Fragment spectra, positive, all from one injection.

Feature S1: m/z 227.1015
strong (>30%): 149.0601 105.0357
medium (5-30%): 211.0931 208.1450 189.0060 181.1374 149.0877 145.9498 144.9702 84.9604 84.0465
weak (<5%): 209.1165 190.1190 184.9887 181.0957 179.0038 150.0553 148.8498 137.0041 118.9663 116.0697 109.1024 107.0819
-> Not annotated. Retention 2.3 min.

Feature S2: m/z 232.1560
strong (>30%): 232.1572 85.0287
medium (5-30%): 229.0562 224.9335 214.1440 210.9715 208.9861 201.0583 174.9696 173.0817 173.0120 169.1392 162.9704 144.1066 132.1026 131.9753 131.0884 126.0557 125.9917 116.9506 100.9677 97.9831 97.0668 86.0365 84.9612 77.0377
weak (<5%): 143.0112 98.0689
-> Ion formula C11H22NO4+; adduct and structure open. Retention 1.6 min.
Peak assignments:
  85.0287 = C4H5O2+
  126.0557 = C6H8NO2+
  132.1026 = C6H14NO2+
  173.0817 = C8H13O4+ (loss of C3H9N)
  214.1440 = C11H20NO3+ (loss of H2O)
  232.1572 = precursor

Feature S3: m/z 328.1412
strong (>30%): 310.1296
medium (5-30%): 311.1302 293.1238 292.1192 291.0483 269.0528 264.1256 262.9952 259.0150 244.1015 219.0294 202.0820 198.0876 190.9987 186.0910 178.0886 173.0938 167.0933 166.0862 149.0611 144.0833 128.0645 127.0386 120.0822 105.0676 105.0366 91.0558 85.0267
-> C15H22NO7+; most likely C15H21NO7 as [M+H]+. No structure assigned. Retention 1.9 min.
Candidates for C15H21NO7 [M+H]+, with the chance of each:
  32% O=CC(NC(Cc1ccccc1)C(=O)O)C(O)C(O)C(O)CO
  3% NC(Cc1ccccc1)C(=O)OC(C=O)C(O)C(O)C(O)CO
  65% something else
Peak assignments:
  91.0558 = C7H7+
  120.0822 = C8H10N+
  127.0386 = C6H7O3+
  149.0611 = C9H9O2+
  166.0862 = C9H12NO2+
  167.0933 = C6H15O5+
  264.1256 = C14H18NO4+ (loss of CH2O2 + H2O)
  292.1192 = C15H18NO5+ (loss of 2 H2O)
  310.1296 = C15H20NO6+ (loss of H2O)

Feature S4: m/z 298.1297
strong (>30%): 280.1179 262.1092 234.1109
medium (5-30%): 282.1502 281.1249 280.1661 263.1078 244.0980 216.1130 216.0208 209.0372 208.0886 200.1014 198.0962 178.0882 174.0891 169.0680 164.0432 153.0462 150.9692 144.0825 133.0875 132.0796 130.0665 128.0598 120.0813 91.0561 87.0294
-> Ion formula C14H20NO6+; adduct and structure open. Retention 1.6 min.
Candidates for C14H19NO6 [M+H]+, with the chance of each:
  14% CC1=C(C(=O)O)C(CCCCC(=O)O)C(C(=O)O)=C(C)N1
  3% COc1ccc(C=NC2C(O)OC(CO)C(O)C2O)cc1
  83% something else
Peak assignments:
  120.0813 = C8H10N+
  130.0665 = C9H8N+
  133.0875 = C6H13O3+
  144.0825 = C10H10N+
  178.0882 = C10H12NO2+
  244.0980 = C14H14NO3+ (loss of 3 H2O)
  262.1092 = C14H16NO4+ (loss of 2 H2O)
  280.1179 = C14H18NO5+ (loss of H2O)

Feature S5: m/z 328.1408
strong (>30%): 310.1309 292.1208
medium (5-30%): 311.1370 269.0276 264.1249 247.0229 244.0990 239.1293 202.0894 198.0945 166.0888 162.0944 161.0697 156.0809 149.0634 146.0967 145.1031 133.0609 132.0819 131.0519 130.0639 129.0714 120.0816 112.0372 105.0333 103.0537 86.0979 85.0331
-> C15H22NO7+; most likely C15H21NO7 as [M+H]+. No structure assigned. Retention 1.9 min.
Candidates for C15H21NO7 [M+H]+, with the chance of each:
  22% O=CC(NC(Cc1ccccc1)C(=O)O)C(O)C(O)C(O)CO
  78% something else
Peak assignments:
  86.0979 = C5H12N+
  103.0537 = C8H7+
  105.0333 = C7H5O+
  120.0816 = C8H10N+
  129.0714 = C10H9+
  132.0819 = C9H10N+
  145.1031 = C11H13+
  146.0967 = C10H12N+
  156.0809 = C11H10N+
  239.1293 = C13H19O4+ (loss of C2H3NO3)
  244.0990 = C14H14NO3+ (loss of CH8O4)
  264.1249 = C14H18NO4+ (loss of CH2O2 + H2O)
  292.1208 = C15H18NO5+ (loss of 2 H2O)
  310.1309 = C15H20NO6+ (loss of H2O)

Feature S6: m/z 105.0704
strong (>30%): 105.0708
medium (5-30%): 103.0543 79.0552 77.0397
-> Ion formula C8H9+; adduct and structure open. Retention 1.5 min.
Peak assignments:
  77.0397 = C6H5+ (loss of C2H4)
  79.0552 = C6H7+ (loss of C2H2)
  105.0708 = precursor

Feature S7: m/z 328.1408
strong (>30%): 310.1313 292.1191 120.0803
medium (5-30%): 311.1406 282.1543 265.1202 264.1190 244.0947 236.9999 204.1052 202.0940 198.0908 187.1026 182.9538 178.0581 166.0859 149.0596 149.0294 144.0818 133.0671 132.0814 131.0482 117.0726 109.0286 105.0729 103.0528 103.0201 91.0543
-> C15H22NO7+; most likely C15H21NO7 as [M+H]+. No structure assigned. Retention 1.3 min.
Candidates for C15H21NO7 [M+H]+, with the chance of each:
  25% O=CC(NC(Cc1ccccc1)C(=O)O)C(O)C(O)C(O)CO
  75% something else
Peak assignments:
  91.0543 = C7H7+
  109.0286 = C6H5O2+
  120.0803 = C8H10N+
  132.0814 = C9H10N+
  144.0818 = C10H10N+
  149.0596 = C9H9O2+
  292.1191 = C15H18NO5+ (loss of 2 H2O)
  310.1313 = C15H20NO6+ (loss of H2O)

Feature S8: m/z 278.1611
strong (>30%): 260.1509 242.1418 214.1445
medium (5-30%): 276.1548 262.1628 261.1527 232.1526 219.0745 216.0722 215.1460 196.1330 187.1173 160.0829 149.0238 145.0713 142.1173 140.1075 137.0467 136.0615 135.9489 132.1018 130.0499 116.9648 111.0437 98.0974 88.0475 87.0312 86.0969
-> C12H24NO6+; most likely C12H23NO6 as [M+H]+. No structure assigned. Retention 1.3 min.
Peak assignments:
  86.0969 = C5H12N+
  98.0974 = C6H12N+
  111.0437 = C6H7O2+
  130.0499 = C5H8NO3+
  132.1018 = C6H14NO2+
  136.0615 = C4H10NO4+
  140.1075 = C8H14NO+
  149.0238 = C8H5O3+
  196.1330 = C11H18NO2+ (loss of CH6O4)
  214.1445 = C11H20NO3+ (loss of CH2O2 + H2O)
  260.1509 = C12H22NO5+ (loss of H2O)

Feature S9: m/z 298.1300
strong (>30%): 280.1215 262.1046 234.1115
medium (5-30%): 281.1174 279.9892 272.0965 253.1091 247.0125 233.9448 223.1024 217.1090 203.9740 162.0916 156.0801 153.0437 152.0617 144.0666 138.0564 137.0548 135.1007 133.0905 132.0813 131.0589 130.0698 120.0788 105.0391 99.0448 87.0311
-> Ion formula C14H20NO6+; adduct and structure open. Retention 1.5 min.
Peak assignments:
  99.0448 = C5H7O2+
  132.0813 = C9H10N+
  133.0905 = C9H11N+•
  138.0564 = C7H8NO2+
  144.0666 = C6H10NO3+
  153.0437 = C7H7NO3+•
  162.0916 = C10H12NO+
  217.1090 = C10H17O5+ (loss of C4H3NO)
  253.1091 = C13H17O5+ (loss of CH3NO)
  280.1215 = C14H18NO5+ (loss of H2O)

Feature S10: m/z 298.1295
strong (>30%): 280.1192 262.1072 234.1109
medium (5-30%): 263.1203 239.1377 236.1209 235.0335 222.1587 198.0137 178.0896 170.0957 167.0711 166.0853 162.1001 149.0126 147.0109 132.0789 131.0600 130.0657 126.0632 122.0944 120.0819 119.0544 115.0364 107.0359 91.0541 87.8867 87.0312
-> Ion formula C14H20NO6+; adduct and structure open. Retention 1.5 min.
Candidates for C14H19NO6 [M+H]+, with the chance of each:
  7% COc1ccc(C=NC2C(O)OC(CO)C(O)C2O)cc1
  4% CC1=C(C(=O)O)C(CCCCC(=O)O)C(C(=O)O)=C(C)N1
  89% something else
Peak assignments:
  91.0541 = C7H7+
  120.0819 = C8H10N+
  130.0657 = C9H8N+
  167.0711 = C9H11O3+
  262.1072 = C14H16NO4+ (loss of 2 H2O)
  280.1192 = C14H18NO5+ (loss of H2O)

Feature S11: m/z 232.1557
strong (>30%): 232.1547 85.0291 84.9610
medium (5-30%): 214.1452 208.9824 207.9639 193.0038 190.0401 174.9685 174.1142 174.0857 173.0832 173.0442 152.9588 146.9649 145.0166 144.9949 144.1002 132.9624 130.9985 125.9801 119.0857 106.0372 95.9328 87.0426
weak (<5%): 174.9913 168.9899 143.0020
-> Ion formula C11H22NO4+; adduct and structure open. Retention 1.6 min.
Peak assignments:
  85.0291 = C4H5O2+
  119.0857 = C9H11+
  174.1142 = C8H16NO3+ (loss of C3H6O)
  214.1452 = C11H20NO3+ (loss of H2O)
  232.1547 = precursor

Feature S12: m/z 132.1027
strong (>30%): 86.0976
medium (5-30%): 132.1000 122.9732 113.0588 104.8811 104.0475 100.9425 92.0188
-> C6H14NO2+; most likely C6H13NO2 as [M+H]+. No structure assigned. Likely class: Carboxylic acids and derivatives. Retention 2.0 min.
Candidates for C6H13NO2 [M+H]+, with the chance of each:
  20% Isoleucine, CCC(C)C(N)C(=O)O
  5% Leucine, CC(C)CC(N)C(=O)O
  75% something else
Peak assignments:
  86.0976 = C5H12N+ (loss of CH2O2)

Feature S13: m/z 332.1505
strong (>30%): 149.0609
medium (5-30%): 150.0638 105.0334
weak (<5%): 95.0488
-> [M+NH4]+ of C18H18O5: Diethylene glycol dibenzoate, O=C(OCCOCCOC(=O)c1ccccc1)c1ccccc1. Likely class: Benzene and substituted derivatives. Retention 1.3 min.
Candidates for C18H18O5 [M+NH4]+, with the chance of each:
  97% Diethylene glycol dibenzoate, O=C(OCCOCCOC(=O)c1ccccc1)c1ccccc1
  3% something else
Peak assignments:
  105.0334 = C7H5O+ benzoyl
  149.0609 = C9H9O2+

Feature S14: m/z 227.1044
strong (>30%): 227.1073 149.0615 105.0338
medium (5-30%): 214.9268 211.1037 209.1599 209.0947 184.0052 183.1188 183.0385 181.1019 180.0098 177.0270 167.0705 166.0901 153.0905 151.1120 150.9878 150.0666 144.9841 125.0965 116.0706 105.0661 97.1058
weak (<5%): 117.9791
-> Ion formula C10H15N2O4+; adduct and structure open. Retention 2.4 min.
Candidates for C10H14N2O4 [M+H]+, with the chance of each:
  12% Carbidopa, CC(Cc1ccc(O)c(O)c1)(NN)C(=O)O
  88% something else
Peak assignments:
  105.0338 = C7H5O+
  105.0661 = C3H9N2O2+
  116.0706 = C5H10NO2+
  125.0965 = C8H13O+
  149.0615 = C9H9O2+ (loss of CH6N2O2)
  167.0705 = C9H11O3+ (loss of CH4N2O)
  209.0947 = C10H13N2O3+ (loss of H2O)

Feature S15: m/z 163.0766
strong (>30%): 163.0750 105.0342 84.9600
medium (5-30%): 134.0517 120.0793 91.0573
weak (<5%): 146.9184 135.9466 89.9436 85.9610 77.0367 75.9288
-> Ion formula C10H11O2+; adduct and structure open. Possibly formed in the source. Retention 1.6 min.
Peak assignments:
  105.0342 = C7H5O+ (loss of C3H6O)
  163.0750 = precursor

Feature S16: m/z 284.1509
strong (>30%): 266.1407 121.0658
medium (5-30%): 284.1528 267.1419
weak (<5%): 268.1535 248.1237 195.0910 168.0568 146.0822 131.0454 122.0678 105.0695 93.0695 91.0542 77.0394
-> C14H22NO5+; most likely C14H21NO5 as [M+H]+. No structure assigned. Retention 2.2 min.
Peak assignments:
  121.0658 = C8H9O+
  146.0822 = C6H12NO3+
  266.1407 = C14H20NO4+ (loss of H2O)
  284.1528 = precursor

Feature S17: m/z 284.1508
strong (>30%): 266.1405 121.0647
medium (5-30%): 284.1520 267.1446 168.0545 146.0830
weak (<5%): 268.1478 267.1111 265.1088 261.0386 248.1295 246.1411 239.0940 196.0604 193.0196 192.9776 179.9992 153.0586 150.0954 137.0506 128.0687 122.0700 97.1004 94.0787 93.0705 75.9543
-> C14H22NO5+; most likely C14H21NO5 as [M+H]+. No structure assigned. Retention 2.1 min.
Peak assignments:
  121.0647 = C8H9O+
  146.0830 = C6H12NO3+
  266.1405 = C14H20NO4+ (loss of H2O)
  284.1520 = precursor

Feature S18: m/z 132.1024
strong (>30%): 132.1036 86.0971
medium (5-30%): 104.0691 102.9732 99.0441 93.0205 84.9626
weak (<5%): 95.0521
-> C6H14NO2+; most likely C6H13NO2 as [M+H]+. No structure assigned. Likely class: Carboxylic acids and derivatives. Retention 2.0 min.
Candidates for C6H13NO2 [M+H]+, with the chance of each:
  18% Isoleucine, CCC(C)C(N)C(=O)O
  4% Leucine, CC(C)CC(N)C(=O)O
  78% something else
Peak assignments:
  86.0971 = C5H12N+ (loss of CH2O2)
  132.1036 = precursor

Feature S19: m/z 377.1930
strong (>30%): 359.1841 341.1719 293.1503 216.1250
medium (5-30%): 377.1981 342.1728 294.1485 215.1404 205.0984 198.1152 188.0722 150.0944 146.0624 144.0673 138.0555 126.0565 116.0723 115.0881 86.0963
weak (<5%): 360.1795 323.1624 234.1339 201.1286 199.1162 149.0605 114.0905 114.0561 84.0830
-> C16H29N2O8+; most likely C16H28N2O8 as [M+H]+. No structure assigned. Likely class: Carboxylic acids and derivatives. Retention 2.5 min.
Peak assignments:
  86.0963 = C5H12N+
  114.0561 = C5H8NO2+
  115.0881 = C5H11N2O+
  116.0723 = C5H10NO2+
  126.0565 = C6H8NO2+
  138.0555 = C7H8NO2+
  144.0673 = C6H10NO3+
  188.0722 = C11H10NO2+
  201.1286 = C14H17O+
  205.0984 = C11H13N2O2+
  215.1404 = C10H19N2O3+
  216.1250 = C10H18NO4+
  234.1339 = C10H20NO5+
  293.1503 = C15H21N2O4+ (loss of CH8O4)
  341.1719 = C16H25N2O6+ (loss of 2 H2O)
  359.1841 = C16H27N2O7+ (loss of H2O)
  377.1981 = precursor

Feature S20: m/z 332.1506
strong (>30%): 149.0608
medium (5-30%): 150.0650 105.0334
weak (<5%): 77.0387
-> [M+NH4]+ of C18H18O5: Diethylene glycol dibenzoate, O=C(OCCOCCOC(=O)c1ccccc1)c1ccccc1. Likely class: Benzene and substituted derivatives. Retention 1.3 min.
Candidates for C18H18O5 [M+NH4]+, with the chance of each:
  97% Diethylene glycol dibenzoate, O=C(OCCOCCOC(=O)c1ccccc1)c1ccccc1
  3% something else
Peak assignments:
  105.0334 = C7H5O+ benzoyl
  149.0608 = C9H9O2+

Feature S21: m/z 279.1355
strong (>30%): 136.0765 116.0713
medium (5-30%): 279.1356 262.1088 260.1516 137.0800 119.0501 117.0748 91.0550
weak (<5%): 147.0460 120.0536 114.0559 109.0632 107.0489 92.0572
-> tyrosyl-proline, C14H18N2O4, [M+H]+, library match (level 2). SMILES NC(Cc1ccc(O)cc1)C(=O)N1CCCC1C(=O)O. (Organic acids and derivatives > Carboxylic acids and derivatives). Retention 2.5 min.
Peak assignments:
  91.0550 = C7H7+ benzyl/tropylium
  114.0559 = C5H8NO2+
  116.0713 = C5H10NO2+
  119.0501 = C8H7O+
  136.0765 = C8H10NO+ tyrosine immonium
  147.0460 = C9H7O2+
  262.1088 = C14H16NO4+ (loss of NH3)
  279.1356 = precursor

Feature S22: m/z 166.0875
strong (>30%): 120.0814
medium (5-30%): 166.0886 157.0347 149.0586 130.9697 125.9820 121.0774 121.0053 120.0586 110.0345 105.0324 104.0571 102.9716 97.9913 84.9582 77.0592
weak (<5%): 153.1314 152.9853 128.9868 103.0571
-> C9H12NO2+; most likely C9H11NO2 as [M+H]+. No structure assigned. Retention 1.5 min.
Candidates, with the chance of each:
  19% Cinnamic acid, O=C(O)C=Cc1ccccc1 as [M+NH4]+
  10% Phenylalanine, NC(Cc1ccccc1)C(=O)O as [M+H]+
  71% something else
Peak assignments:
  77.0592 = C3H9O2+ (loss of C6H3N)
  120.0814 = C8H10N+ (loss of CH2O2)
  166.0886 = precursor

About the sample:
Organism or sample type: Homo sapiens
MS platform: maXis
Sample metadata: clinical group: rotavirus vaccine non-responder; recent antibiotic use: <1 month; extract: ethanol extraction; material: stool
Study: CMI - UVA Fecal Metabolomics 10.11.2018
Accession: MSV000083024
